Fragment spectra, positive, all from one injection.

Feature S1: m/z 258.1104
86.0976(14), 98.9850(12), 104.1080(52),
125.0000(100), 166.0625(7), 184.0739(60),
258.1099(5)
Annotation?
Neutral losses: C3H6O2 (methyl acetate or propionic acid) to 184.0739. Marker ions: 184.0739 phosphocholine head group, 104.1080 choline. Level 2: Glycero-3-phosphocholine | C8H20NO6P | [M+H]+ | C[N+](C)(C)CCOP(=O)([O-])OCC(O)CO. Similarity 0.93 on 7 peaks. Retention time: 0.3 min.

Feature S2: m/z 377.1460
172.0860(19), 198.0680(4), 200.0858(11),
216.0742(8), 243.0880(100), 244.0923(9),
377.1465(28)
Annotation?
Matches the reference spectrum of Riboflavin. Formula C17H20N4O6, ion [M+H]+, structure Cc1cc2nc3c(=O)[nH]c(=O)nc-3n(CC(O)C(O)C(O)CO)c2cc1C. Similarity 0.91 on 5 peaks. Retention time: 3.3 min.

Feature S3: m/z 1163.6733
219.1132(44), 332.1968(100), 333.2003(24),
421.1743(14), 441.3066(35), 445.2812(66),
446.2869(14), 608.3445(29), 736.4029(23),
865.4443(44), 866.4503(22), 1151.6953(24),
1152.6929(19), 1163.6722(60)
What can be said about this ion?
Unassigned. Retention time: 5.3 min.

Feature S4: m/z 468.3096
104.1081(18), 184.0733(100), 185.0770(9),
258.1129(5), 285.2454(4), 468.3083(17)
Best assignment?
Assigned ions: 184.0733 C5H15NO4P+, 104.1081 C5H14NO+. Level 3: LPC 14:0 | C22H46NO7P | [M+H]+. Retention time: 6.4 min.

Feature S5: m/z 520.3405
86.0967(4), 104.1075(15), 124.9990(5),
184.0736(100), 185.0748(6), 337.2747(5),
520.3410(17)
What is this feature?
Fragments: 184.0736 C5H15NO4P+, 124.9990 C2H6O4P+, 104.1075 C5H14NO+. Lipid: LPC 18:2 (C26H50NO7P, [M+H]+). Retention time: 6.8 min.

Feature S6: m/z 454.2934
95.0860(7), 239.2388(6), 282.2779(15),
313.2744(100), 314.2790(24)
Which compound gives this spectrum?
Peaks explained: 313.2744 C19H37O3+, 95.0860 C7H11+. LPE 16:0, C21H44NO7P, [M+H]+; lysophosphatidylethanolamine by its class-specific fragments. Branching and the place of the chain on the backbone are not determined. Retention time: 7.0 min.

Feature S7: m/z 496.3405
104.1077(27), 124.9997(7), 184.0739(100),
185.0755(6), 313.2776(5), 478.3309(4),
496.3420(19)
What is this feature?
Fragment formulas: 184.0739 C5H15NO4P+, 124.9997 C2H6O4P+, 104.1077 C5H14NO+. [M+H]+ of LPC 16:0, C24H50NO7P (rule-based lipid annotation). Retention time: 7.0 min.

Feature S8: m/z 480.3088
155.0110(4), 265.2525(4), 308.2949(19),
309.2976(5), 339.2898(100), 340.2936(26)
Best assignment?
Main product ions: 339.2898 C21H39O3+, 308.2949 C20H38NO+, 265.2525 C18H33O+, 155.0110 C3H8O5P+. Lipid: LPE 18:1 (C23H46NO7P, [M+H]+). Retention time: 7.1 min.

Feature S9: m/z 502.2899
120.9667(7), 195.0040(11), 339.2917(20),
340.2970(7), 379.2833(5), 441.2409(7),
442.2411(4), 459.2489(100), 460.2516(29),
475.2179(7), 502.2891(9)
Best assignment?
Fragment formulas: 459.2489 C21H41NaO7P+, 379.2833 C21H40NaO4+, 195.0040 C3H9NaO6P+. [M+Na]+ of LPE 18:1, C23H46NO7P; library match, given at the level the spectrum supports. (lysophosphatidylethanolamine). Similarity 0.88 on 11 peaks. Retention time: 7.2 min.

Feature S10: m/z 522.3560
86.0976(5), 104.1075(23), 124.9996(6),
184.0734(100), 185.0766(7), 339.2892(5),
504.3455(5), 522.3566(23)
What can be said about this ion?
Fragments: 504.3455 C26H51NO6P+, 339.2892 C21H39O3+, 184.0734 C5H15NO4P+, 124.9996 C2H6O4P+, 104.1075 C5H14NO+, 86.0976 C5H12N+. Fragments are those of a lysophosphatidylcholine. Mass fits LPC 18:1, C26H52NO7P, as [M+H]+. Double-bond position and branching are not determined. Retention time: 7.2 min.

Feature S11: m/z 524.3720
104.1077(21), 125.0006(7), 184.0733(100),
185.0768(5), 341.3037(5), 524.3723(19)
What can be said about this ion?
Assigned ions: 184.0733 C5H15NO4P+, 125.0006 C2H6O4P+, 104.1077 C5H14NO+. Lipid: LPC 18:0 (C26H54NO7P, [M+H]+). Retention time: 7.7 min.

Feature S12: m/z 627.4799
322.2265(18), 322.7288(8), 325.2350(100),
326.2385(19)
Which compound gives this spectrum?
Composition C34H68NaO8+; not identified further. Class: Glycerolipids. Retention time: 7.7 min.

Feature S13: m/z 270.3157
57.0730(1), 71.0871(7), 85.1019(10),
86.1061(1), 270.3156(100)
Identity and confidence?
Composition C18H40N+; not identified further. Class: Organonitrogen compounds. Retention time: 7.8 min.

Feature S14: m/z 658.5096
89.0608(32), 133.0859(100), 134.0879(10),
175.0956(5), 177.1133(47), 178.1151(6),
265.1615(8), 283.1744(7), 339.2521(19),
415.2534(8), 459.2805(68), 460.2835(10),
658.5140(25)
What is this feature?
Peaks explained: 459.2805 C20H43O11+, 177.1133 C8H17O4+, 133.0859 C6H13O3+, 89.0608 C4H9O2+. Likely formula C33H68O11 ([M+NH4]+, ion C33H72NO11+). Class: Organooxygen compounds. Retention time: 8.1 min.
Structure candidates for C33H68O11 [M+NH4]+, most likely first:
- CCCCCCCCCCCC(C)OCCOCCOCCOCCOCCOCCOCCOCCOCCOCCO: 13%
- C13-Alcohol-10-ethoxylate, CCCCCCCCCCCCCOCCOCCOCCOCCOCCOCCOCCOCCOCCOCCO: 11%
- other: 76%

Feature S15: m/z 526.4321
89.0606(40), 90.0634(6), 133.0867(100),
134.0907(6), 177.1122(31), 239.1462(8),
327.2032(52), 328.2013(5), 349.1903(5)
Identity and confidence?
Likely formula C27H56O8 ([M+NH4]+, ion C27H60NO8+). Class: Organooxygen compounds. Retention time: 8.1 min.
Structure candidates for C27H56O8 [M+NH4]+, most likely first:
- CCCCCCCCCCCCCOCCOCCOCCOCCOCCOCCOCCO: 19%
- CCCCCCCCCCCC(C)OCCOCCOCCOCCOCCOCCOCCO (in silico): 10%
- other: 71%

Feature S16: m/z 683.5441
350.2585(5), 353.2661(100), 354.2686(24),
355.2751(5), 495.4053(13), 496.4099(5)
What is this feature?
Composition C38H76NaO8+; not identified further. Retention time: 8.5 min.

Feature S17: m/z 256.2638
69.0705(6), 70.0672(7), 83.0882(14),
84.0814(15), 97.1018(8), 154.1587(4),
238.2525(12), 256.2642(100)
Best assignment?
Assigned ions: 238.2525 C16H32N+, 154.1587 C10H20N+, 97.1018 C7H13+, 84.0814 C5H10N+, 69.0705 C5H9+. Likely formula C16H33NO ([M+H]+, ion C16H34NO+). Retention time: 9.2 min.

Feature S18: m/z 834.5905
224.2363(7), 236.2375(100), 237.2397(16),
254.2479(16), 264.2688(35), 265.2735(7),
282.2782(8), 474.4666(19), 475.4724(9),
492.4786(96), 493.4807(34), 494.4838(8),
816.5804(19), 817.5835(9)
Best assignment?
Fragments: 492.4786 C32H62NO2+, 264.2688 C18H34N+, 236.2375 C16H30N+. Likely formula C44H83NO13 ([M+H]+, ion C44H84NO13+). Class: Sphingolipids. Retention time: 9.5 min.

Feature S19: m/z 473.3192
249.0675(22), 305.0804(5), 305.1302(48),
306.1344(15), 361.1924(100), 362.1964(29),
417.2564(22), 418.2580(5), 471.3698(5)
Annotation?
Fragments: 417.2564 C25H38O3P+, 361.1924 C21H30O3P+, 305.1302 C17H22O3P+. Likely formula C29H45O3P ([M+H]+, ion C29H46O3P+). Class: Benzene and substituted derivatives. Retention time: 9.8 min.
Structure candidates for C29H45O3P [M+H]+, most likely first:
- CC(C)(C)c1ccc(OP(C)(=O)Oc2ccc(C(C)(C)C)cc2C(C)(C)C)c(C(C)(C)C)c1: 25%
- bis(2,4-ditert-butylphenyl) methyl phosphite, COP(Oc1ccc(C(C)(C)C)cc1C(C)(C)C)Oc1ccc(C(C)(C)C)cc1C(C)(C)C: 14%
- Cc1cc(C(C)(C)C)c(OP(O)Oc2ccc(C(C)(C)C)cc2C(C)(C)C)c(C(C)(C)C)c1: 11%
- other: 50%

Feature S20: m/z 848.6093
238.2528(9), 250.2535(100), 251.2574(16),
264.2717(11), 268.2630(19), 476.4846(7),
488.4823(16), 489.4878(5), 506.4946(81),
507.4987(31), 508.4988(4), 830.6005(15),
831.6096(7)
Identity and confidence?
Peaks explained: 506.4946 C33H64NO2+, 488.4823 C33H62NO+, 268.2630 C17H34NO+, 250.2535 C17H32N+. Likely formula C45H85NO13 ([M+H]+, ion C45H86NO13+). Class: Sphingolipids. Retention time: 9.8 min.

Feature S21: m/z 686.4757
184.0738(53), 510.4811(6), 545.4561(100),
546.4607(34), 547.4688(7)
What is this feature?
Assigned ions: 545.4561 C35H61O4+, 184.0738 C5H15NO4P+. Composition C37H69NO8P+; not identified further. Class: Glycerophospholipids. Retention time: 9.9 min.

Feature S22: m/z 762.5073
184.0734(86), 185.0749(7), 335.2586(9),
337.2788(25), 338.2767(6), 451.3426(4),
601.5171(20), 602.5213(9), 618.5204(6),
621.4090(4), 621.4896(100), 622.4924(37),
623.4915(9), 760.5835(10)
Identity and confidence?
Fragments: 621.4896 C41H65O4+, 451.3426 C27H47O5+, 335.2586 C21H35O3+, 184.0734 C5H15NO4P+. Composition C43H73NO8P+; not identified further. Class: Glycerophospholipids. Retention time: 10.0 min.

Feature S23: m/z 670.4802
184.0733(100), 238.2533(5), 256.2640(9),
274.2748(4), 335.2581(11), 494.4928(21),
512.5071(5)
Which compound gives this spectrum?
Main product ions: 494.4928 C32H64NO2+, 335.2581 C21H35O3+, 256.2640 C16H34NO+, 184.0733 C5H15NO4P+. Formula only (level 4): ion C37H69NO7P+; adduct uncertain. Retention time: 10.1 min.

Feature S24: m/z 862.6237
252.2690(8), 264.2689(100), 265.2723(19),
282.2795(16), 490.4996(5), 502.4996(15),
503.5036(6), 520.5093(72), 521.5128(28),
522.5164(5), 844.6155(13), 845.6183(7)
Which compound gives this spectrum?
Main product ions: 844.6155 C46H86NO12+, 520.5093 C34H66NO2+, 502.4996 C34H64NO+, 282.2795 C18H36NO+, 264.2689 C18H34N+, 252.2690 C17H34N+. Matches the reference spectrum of Hex2Cer 18:1;O2/16:0: C46H87NO13, ion [M+H]+. Belongs to dihexosylceramide. Retention time: 10.1 min.

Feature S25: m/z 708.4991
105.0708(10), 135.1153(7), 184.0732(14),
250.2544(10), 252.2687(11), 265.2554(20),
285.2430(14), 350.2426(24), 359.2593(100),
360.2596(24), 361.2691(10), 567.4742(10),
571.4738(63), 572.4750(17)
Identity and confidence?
Fragment formulas: 571.4738 C37H63O4+, 359.2593 C23H35O3+, 285.2430 C17H33O3+, 184.0732 C5H15NO4P+. Composition C40H71NO7P+; not identified further. Class: Glycerophospholipids. Retention time: 10.3 min.

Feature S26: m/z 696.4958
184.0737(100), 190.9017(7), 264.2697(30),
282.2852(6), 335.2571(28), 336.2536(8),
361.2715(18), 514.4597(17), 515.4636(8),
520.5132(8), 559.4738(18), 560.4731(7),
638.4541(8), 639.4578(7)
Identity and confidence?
Assigned ions: 559.4738 C36H63O4+, 336.2536 C20H34NO3+, 264.2697 C18H34N+, 184.0737 C5H15NO4P+. Level 4: C39H71NO7P+. Retention time: 10.3 min.

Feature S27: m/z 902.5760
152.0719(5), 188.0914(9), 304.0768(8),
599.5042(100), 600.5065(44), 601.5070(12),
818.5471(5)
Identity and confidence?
Fragment formulas: 599.5042 C39H67O4+, 188.0914 C8H14NO4+. Composition C47H85NO13P+; not identified further. Class: Glycerophospholipids. Retention time: 10.4 min.

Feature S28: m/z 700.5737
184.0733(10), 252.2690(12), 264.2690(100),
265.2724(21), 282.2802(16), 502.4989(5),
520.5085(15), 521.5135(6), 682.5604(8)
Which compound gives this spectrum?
Main product ions: 282.2802 C18H36NO+, 264.2690 C18H34N+. [M+H]+ of HexCer 18:1;O2/16:0, C40H77NO8 (rule-based lipid annotation). Retention time: 10.5 min.

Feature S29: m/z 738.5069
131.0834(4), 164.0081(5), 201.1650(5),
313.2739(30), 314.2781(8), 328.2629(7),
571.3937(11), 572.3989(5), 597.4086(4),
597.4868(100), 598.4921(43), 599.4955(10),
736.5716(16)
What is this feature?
Fragments: 313.2739 C19H37O3+, 201.1650 C15H21+. Lipid: PE 36:5 (C41H72NO8P, [M+H]+). Retention time: 10.6 min.

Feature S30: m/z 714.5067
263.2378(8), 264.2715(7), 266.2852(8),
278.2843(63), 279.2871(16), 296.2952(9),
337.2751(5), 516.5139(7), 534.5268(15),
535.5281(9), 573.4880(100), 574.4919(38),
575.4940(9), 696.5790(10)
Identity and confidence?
Assigned ions: 573.4880 C37H65O4+, 534.5268 C35H68NO2+, 296.2952 C19H38NO+, 278.2843 C19H36N+. PE 34:3, C39H72NO8P, [M+H]+; phosphatidylethanolamine by its class-specific fragments. Sum composition; the individual chains are not resolved. Retention time: 10.7 min.

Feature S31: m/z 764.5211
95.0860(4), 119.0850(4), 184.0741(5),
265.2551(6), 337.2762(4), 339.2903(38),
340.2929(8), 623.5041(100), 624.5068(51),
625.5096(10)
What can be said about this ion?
Assigned ions: 339.2903 C21H39O3+, 95.0860 C7H11+. [M+H]+ of PE 38:6, C43H74NO8P (rule-based lipid annotation). Retention time: 10.7 min.

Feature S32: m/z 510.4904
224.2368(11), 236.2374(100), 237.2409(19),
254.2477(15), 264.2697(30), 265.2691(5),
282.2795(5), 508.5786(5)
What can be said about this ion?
Peaks explained: 264.2697 C18H34N+, 254.2477 C16H32NO+, 236.2374 C16H30N+. Fragments are those of a ceramide. Mass fits Cer 32:1;O2, C32H63NO3, as [M+H]+. Only the total of carbons and double bonds is known. Retention time: 10.8 min.

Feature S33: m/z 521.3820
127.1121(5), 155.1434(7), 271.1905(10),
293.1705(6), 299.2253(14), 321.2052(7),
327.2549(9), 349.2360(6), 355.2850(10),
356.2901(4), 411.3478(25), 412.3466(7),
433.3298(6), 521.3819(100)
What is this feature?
Assigned ions: 433.3298 C25H46NaO4+, 411.3478 C25H47O4+, 355.2850 C21H39O4+, 321.2052 C17H30NaO4+, 271.1905 C15H27O4+, 155.1434 C10H19O+. Likely formula C29H54O6 ([M+Na]+, ion C29H54NaO6+). Class: Glycerolipids. Retention time: 10.8 min.

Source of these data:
Source given for the study: food fermentation metagenome
Instrument: maXis
Sample: material: cream; extract: ethanol; method: C18 RP-UHPLC, positive mode, maXis Impact; food item: whipping cream (unwhipped)
Data set: GFOP - Food - Plate6 chocolate tea egg
Accession: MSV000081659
